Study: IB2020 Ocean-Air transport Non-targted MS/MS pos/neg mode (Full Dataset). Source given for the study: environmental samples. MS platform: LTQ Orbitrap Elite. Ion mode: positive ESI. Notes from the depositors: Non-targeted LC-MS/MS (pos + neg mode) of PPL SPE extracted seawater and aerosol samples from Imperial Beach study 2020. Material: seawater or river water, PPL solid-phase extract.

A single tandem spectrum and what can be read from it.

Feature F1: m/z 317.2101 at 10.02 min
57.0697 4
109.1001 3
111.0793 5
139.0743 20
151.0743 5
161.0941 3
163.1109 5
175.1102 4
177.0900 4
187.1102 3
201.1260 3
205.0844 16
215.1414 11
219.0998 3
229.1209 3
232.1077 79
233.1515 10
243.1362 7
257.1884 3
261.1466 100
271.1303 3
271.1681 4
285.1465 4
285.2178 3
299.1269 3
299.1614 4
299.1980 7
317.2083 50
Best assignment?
Ion formula C20H29O3+; adduct and structure open. Confidence 1.00.
Fragment ions: 111.0793: C7H11O+; 139.0743: C8H11O2+; 151.0743: C9H11O2+; 163.1109: C11H15O+; 205.0844: C12H13O3+; 215.1414: C15H19O+; 232.1077: C14H16O3+•; 233.1515: C15H21O2+; 243.1362: C16H19O2+; 261.1466: C16H21O3+; 271.1681: C18H23O2+; 299.1980: C20H27O2+; 317.2083: C20H29O3+ precursor
